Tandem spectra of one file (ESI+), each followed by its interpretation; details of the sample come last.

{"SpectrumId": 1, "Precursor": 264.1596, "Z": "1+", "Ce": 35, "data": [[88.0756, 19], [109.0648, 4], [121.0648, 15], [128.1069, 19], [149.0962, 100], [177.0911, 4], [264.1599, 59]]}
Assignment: The ion is C15H22NO3+. Eluted at 113 s.

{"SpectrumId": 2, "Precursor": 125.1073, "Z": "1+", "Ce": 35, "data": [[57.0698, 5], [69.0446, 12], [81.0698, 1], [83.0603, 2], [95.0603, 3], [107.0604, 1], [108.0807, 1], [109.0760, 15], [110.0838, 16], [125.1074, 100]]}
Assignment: Fragments: 109.0760 C6H9N2+, 69.0446 C3H5N2+, 57.0698 C4H9+. The ion is C7H13N2+. Eluted at 115 s.

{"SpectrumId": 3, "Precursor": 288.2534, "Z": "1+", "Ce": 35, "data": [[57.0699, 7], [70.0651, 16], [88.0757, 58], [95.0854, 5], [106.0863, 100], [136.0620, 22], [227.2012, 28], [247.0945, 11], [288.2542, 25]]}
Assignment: [M+H]+, C16H33NO3, CCCCCCCCCCCC(=O)N(CCO)CCO, Lauryl diethanolamide [level 2] Branching and double-bond position are not determined by this spectrum. Eluted at 115 s.

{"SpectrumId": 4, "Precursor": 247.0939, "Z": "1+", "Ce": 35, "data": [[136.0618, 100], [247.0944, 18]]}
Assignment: Likely formula C10H10N6O2 ([M+H]+, ion C10H11N6O2+). Eluted at 115 s.
Chance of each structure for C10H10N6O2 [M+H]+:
  Nc1ncnc2c1ncn2C1CCC(=O)NC1=O (in silico): 8%
  O=C1CCC(C(=O)Nc2ncnc3nc[nH]c23)N1 (in silico): 4%
  other: 88%

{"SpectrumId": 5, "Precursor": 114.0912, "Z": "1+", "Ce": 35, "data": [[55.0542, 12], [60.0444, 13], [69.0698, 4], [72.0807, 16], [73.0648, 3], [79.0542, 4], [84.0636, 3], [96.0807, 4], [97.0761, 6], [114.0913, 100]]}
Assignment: The ion is C6H12NO+. Eluted at 116 s.

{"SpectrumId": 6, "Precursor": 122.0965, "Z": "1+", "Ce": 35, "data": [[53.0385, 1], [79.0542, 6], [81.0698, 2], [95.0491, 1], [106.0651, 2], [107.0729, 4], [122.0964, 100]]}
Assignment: The ion is C8H12N+. Eluted at 113 s.

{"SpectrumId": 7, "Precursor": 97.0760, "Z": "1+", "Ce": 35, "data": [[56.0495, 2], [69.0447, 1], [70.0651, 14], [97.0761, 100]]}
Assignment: Fragments: 70.0651 C4H8N+, 69.0447 C3H5N2+, 56.0495 C3H6N+. The ion is C5H9N2+. Eluted at 114 s.
Chance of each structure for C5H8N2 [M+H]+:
  5-ethyl-1H-imidazole, CCc1cnc[nH]1: 7%
  4,5-dimethyl-1H-imidazole, Cc1nc[nH]c1C: 4%
  other: 89%

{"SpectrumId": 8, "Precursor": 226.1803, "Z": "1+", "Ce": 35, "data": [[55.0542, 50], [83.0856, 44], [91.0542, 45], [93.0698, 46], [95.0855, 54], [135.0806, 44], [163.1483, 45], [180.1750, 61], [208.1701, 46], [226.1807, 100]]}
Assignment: The ion is C13H24NO2+. Eluted at 114 s.

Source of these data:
Sample origin: Homo sapiens
Acquired on: Thermo Orbitrap Fusion Lumos Tribrid
Clinical group: leukemia
Method: HILIC positive mode
Material: pre-infusion CD19 CAR-T cells
This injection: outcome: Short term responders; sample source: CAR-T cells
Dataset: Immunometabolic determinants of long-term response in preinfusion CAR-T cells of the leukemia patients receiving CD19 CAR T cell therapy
